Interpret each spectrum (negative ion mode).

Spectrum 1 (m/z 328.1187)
310.108;999 "C18H16NO4-"
161.024;835 "C9H5O3-"
133.053;612 "C8H7NO-•"
134.037;157 "C8H6O2-•"
311.111;110
295.084;105
160.017;99
175.040;89 "C10H7O3-"
133.030;83 "C8H5O2-"
148.053;71
135.045;64 "C8H7O2-"
149.061;61 "C9H9O2-"
252.079;54
328.118;52 "precursor"
Result: N-trans-Feruloyloctopamine, C18H19NO5, [M-H]-, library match (level 2). SMILES C(=CC(=O)NCC(O)c1ccc(O)cc1)c1ccc(O)c(OC)c1. Compound class: Cinnamic acids and derivatives. Collision energy 27.5.

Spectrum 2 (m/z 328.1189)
310.108;999 "C18H16NO4-"
161.024;924 "C9H5O3-"
133.053;586 "C8H7NO-•"
134.037;136 "C8H6O2-•"
311.111;121
175.040;108 "C10H7O3-"
160.017;105
295.085;89
133.030;84 "C8H5O2-"
149.061;78 "C9H9O2-"
328.118;69 "precursor"
252.079;65
120.997;63
135.045;63 "C8H7O2-"
Result: N-trans-Feruloyloctopamine, C18H19NO5, [M-H]-, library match (level 2). SMILES c1cc(C(O)CNC(=O)C=Cc2ccc(O)c(OC)c2)ccc1O A positional isomer or stereoisomer could give the same spectrum. Belongs to Phenylpropanoids and polyketides / Cinnamic acids and derivatives. Collision energy 27.5.

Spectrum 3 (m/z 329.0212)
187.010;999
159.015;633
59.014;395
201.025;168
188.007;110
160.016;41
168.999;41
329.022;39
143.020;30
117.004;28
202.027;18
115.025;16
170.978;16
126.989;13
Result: Unassigned. Collision energy 27.5.

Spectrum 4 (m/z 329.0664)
329.066;999 "precursor"
133.029;474 "C8H5O2-"
195.030;340 "C9H7O5-"
169.051;308
139.040;290 "C7H7O3-"
151.040;135 "C8H7O3-"
153.019;117 "C7H5O4-"
124.016;100 "C6H4O3-•"
96.960;75
313.035;70 "C16H9O7-"
177.019;66 "C9H5O4-"
178.999;66
285.077;65 "C16H13O5-"
109.029;63 "C6H5O2-"
Result: Likely formula C17H14O7 ([M-H]-, ion C17H13O7-). Confidence 0.99. Collision energy 27.5.

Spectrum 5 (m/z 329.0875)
137.024;999 "C7H5O3-"
93.035;410 "C6H5O-"
209.066;256 "C7H13O7-"
85.029;200 "C4H5O2-"
329.087;200 "precursor"
129.019;177 "C5H5O4-"
191.056;137 "C7H11O6-"
71.014;84 "C3H3O2-"
97.029;71 "C5H5O2-"
59.014;67 "C2H3O2-"
57.034;62 "C3H5O-"
99.009;52 "C4H3O3-"
72.993;47 "C2HO3-"
115.040;46 "C5H7O3-"
Result: Likely formula C14H18O9 ([M-H]-, ion C14H17O9-). Confidence 0.81. Collision energy 27.5.

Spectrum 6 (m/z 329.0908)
329.091;999 "precursor"
96.960;680 "HO4S-"
59.014;92 "C2H3O2-"
79.957;19
101.025;12
71.014;11
80.965;9
241.002;9
83.014;7
85.029;7
166.027;7
Result: Likely formula C11H22O9S ([M-H]-, ion C11H21O9S-). Confidence 0.98. Collision energy 27.5.

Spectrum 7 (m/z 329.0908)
329.090;999 "precursor"
96.960;659 "HO4S-"
59.014;84 "C2H3O2-"
241.002;20
71.014;16
79.958;12
85.029;10
101.024;9
73.030;8
Result: Likely formula C11H22O9S ([M-H]-, ion C11H21O9S-). Confidence 0.98. Collision energy 27.5.

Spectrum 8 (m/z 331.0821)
140.011;999 "C6H4O4-•"
155.035;597 "C7H7O4-"
331.082;248 "precursor"
111.009;57 "C5H3O3-"
87.045;51 "C4H7O2-"
139.004;47
141.015;32
156.038;28
113.024;19
136.988;19
316.058;19
65.003;13
110.001;13
Result: Ion formula C17H15O7-; adduct and structure open. Likely class: Flavonoids. Confidence 0.99. Collision energy 27.5.

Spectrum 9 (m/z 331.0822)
331.082;999 "precursor"
124.017;128 "C6H4O3-•"
152.011;127 "C7H4O4-•"
125.025;124 "C6H5O3-"
95.014;120 "C5H3O2-"
151.004;84
178.998;72
123.009;60
313.071;46 "C17H13O6-"
315.050;41
107.014;37
83.014;35 "C4H3O2-"
111.009;33 "C5H3O3-"
301.035;30
Result: Ion formula C17H15O7-; adduct and structure open. Likely class: Flavonoids. Confidence 1.00. Collision energy 27.5.

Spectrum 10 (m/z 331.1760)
59.014;999 "C2H3O2-"
71.014;65 "C3H3O2-"
289.165;61
101.024;57 "C4H5O3-"
85.029;49 "C4H5O2-"
113.024;37
161.045;27
73.029;21
96.960;21
75.009;17
83.014;15
60.017;14
89.024;12
99.009;11
Result: Likely formula C16H28O7 ([M-H]-, ion C16H27O7-). Confidence 0.97. Collision energy 27.5.

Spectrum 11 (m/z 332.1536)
162.023;999 "C5H8NO3S-"
84.045;169 "C4H6NO-"
139.113;62 "C9H15O-"
163.026;28
96.960;14
59.014;12
332.153;11 "precursor"
Result: Likely formula C15H27NO5S ([M-H]-, ion C15H26NO5S-). Likely class: Carboxylic acids and derivatives. Confidence 0.97. Collision energy 27.5.

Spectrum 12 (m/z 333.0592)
333.059;999 "precursor"
78.959;909 "O3P-"
152.996;779 "C3H6O5P-"
241.012;369 "C6H10O8P-"
96.970;178 "H2O4P-"
171.006;97 "C3H8O6P-"
259.021;19
70.058;17
242.015;15
150.980;14
154.000;14
Result: Likely formula C9H19O11P ([M-H]-, ion C9H18O11P-). Likely class: Glycerophospholipids. Confidence 0.99. Collision energy 27.5.
Structure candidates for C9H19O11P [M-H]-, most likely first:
- Glycerylphosphoinositol, O=P(O)(OCC(O)CO)OC1C(O)C(O)C(O)C(O)C1O (0.49)
- O=P(O)(OCC(O)CO)OC1OC(CO)C(O)C(O)C1O (0.07)
- O=P(O)(OC(CO)CO)OC1C(O)C(O)C(O)C(O)C1O (in silico) (0.03)
- something else (0.41)

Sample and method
Study organism: Bassia scoparia
Acquired on: Q Exactive
Dataset: Reference metabolome of Bassia scoparia, several tissues, redundant spectra removed
